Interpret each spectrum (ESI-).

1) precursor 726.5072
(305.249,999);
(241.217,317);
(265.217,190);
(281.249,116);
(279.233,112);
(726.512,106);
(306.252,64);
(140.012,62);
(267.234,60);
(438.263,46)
Fragments are those of a phosphatidylethanolamine. Mass fits PE 35:3, C40H74NO8P, as [M-H]-. Retention 11.1 min. Collision energy 30.
Peak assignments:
726.512: precursor
438.263: C20H41NO7P-
305.249: C20H33O2-
281.249: C18H33O2-
279.233: C18H31O2-
265.217: C17H29O2-
241.217: C15H29O2-
140.012: C2H7NO4P-

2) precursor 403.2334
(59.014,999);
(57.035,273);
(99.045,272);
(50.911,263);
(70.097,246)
The ion is C20H35O8-. (p = 0.95). Retention 11.1 min. Collision energy 30.
Peak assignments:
99.045: C5H7O2-
59.014: C2H3O2-
57.035: C3H5O-

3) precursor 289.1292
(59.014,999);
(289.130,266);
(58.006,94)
The ion is C13H21O7-. (p = 0.96). Retention 11.0 min. Collision energy 30.
Peak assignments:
289.130: precursor
59.014: C2H3O2-

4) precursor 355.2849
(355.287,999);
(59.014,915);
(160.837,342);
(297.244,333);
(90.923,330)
The ion is C21H39O4-. (p = 0.99). Retention 11.0 min. Collision energy 30.
Peak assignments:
355.287: precursor
297.244: C18H33O3- (loss of C3H6O)
59.014: C2H3O2-

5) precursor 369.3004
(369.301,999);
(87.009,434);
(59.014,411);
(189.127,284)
The ion is C22H41O4-. (p = 0.92). Retention 11.0 min. Collision energy 30.
Peak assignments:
369.301: precursor
87.009: C3H3O3-
59.014: C2H3O2-

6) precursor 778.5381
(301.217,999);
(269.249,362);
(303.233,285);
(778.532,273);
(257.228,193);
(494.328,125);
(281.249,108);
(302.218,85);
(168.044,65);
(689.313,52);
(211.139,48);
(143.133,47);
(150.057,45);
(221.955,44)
C44H77NO8P-; most likely C44H78NO8P as [M-H]-. No structure assigned. Class: Glycerophospholipids. (p = 0.94). Retention 11.0 min. Collision energy 30.
Peak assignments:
778.532: precursor
303.233: C20H31O2-
301.217: C20H29O2-
281.249: C18H33O2-
269.249: C17H33O2-
257.228: C19H29-
168.044: C4H11NO4P-
150.057: C8H8NO2-

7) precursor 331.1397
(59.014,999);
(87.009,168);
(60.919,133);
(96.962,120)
The ion is C15H23O8-. (p = 0.95). Retention 11.1 min. Collision energy 30.
Peak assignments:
87.009: C3H3O3-
59.014: C2H3O2-

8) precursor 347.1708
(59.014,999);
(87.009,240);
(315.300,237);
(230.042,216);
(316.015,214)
The ion is C16H27O8-. (p = 0.97). Retention 11.1 min. Collision energy 30.
Peak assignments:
230.042: C9H10O7-•
87.009: C3H3O3-
59.014: C2H3O2-

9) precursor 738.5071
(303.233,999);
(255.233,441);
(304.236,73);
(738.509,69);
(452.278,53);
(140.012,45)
Level 3: PE 16:0_20:4 | C41H74NO8P | [M-H]-. Retention 11.0 min. Collision energy 30.
Peak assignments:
738.509: precursor
452.278: C21H43NO7P-
303.233: C20H31O2-
255.233: C16H31O2-
140.012: C2H7NO4P-

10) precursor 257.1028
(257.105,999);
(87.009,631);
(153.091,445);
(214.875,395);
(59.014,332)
The ion is C12H17O6-. (p = 0.98). Retention 11.0 min. Collision energy 30.
Peak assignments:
257.105: precursor
153.091: C9H13O2-
87.009: C3H3O3-
59.014: C2H3O2-

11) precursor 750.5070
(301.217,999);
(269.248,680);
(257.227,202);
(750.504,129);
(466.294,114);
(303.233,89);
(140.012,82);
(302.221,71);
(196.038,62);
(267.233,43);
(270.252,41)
Fragments are those of a phosphatidylethanolamine. Mass fits PE 17:0_20:5, C42H74NO8P, as [M-H]-. Retention 11.1 min. Collision energy 30.
Peak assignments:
750.504: precursor
466.294: C22H45NO7P-
303.233: C20H31O2-
301.217: C20H29O2-
269.248: C17H33O2-
267.233: C17H31O2-
257.227: C19H29-
196.038: C5H11NO5P-
140.012: C2H7NO4P-

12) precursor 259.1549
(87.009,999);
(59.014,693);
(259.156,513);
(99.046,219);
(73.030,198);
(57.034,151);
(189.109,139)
The ion is C13H23O5-. (p = 1.00). Retention 11.0 min. Collision energy 30.
Peak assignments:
259.156: precursor
99.046: C5H7O2-
87.009: C3H3O3-
73.030: C3H5O2-
59.014: C2H3O2-
57.034: C3H5O-

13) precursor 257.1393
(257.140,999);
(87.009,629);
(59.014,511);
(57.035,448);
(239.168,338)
The ion is C13H21O5-. (p = 0.97). Retention 11.1 min. Collision energy 30.
Peak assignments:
257.140: precursor
87.009: C3H3O3-
59.014: C2H3O2-
57.035: C3H5O-

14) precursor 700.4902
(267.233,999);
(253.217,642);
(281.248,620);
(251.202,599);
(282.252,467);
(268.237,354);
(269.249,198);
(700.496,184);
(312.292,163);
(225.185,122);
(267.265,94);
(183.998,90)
C38H71NO8P-; most likely C38H72NO8P as [M-H]-. No structure assigned. Class: Glycerophospholipids. (p = 0.96). Retention 11.1 min. Collision energy 30.
Peak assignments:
700.496: precursor
312.292: C19H38NO2-
281.248: C18H33O2-
269.249: C17H33O2-
267.233: C17H31O2-
253.217: C16H29O2-
251.202: C16H27O2-
225.185: C14H25O2-

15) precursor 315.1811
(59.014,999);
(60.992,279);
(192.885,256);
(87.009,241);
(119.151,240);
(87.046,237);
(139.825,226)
The ion is C16H27O6-. (p = 0.99). Retention 11.1 min. Collision energy 30.
Peak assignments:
87.046: C4H7O2-
87.009: C3H3O3-
60.992: CHO3-
59.014: C2H3O2-

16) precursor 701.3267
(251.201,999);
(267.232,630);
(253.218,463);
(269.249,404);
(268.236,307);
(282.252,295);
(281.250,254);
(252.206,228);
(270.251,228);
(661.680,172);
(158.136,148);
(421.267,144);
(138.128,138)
Unknown. Retention 11.0 min. Collision energy 30.

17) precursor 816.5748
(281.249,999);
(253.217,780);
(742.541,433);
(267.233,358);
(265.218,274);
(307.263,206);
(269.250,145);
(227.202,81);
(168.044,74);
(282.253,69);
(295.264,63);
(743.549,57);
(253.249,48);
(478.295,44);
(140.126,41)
Level 3: PC 34:2 | C42H80NO8P | [M+CH3COO]-. Retention 11.0 min. Collision energy 30.
Peak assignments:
478.295: C23H45NO7P-
307.263: C20H35O2-
295.264: C19H35O2-
281.249: C18H33O2-
267.233: C17H31O2-
265.218: C17H29O2-
253.217: C16H29O2-
227.202: C14H27O2-
168.044: C4H11NO4P-

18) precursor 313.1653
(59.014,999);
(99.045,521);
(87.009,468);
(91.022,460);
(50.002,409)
The ion is C16H25O6-. (p = 0.94). Retention 11.1 min. Collision energy 30.
Peak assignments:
99.045: C5H7O2-
87.009: C3H3O3-
59.014: C2H3O2-

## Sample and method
Source: Caenorhabditis elegans
MS platform: Thermo Orbitrap ID-X Tribrid
Study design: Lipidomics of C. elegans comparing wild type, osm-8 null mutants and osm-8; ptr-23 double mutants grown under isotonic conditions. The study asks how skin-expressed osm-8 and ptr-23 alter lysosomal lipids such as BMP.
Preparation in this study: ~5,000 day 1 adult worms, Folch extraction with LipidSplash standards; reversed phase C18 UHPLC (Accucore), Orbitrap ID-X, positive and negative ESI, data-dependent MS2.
Genotype: wild type
Material: whole worms (day 1 adults)
Method: negative mode lipidomics, C18
Time: day 1 adult
Medium: NGM plates with OP50, 51 mM NaCl
Data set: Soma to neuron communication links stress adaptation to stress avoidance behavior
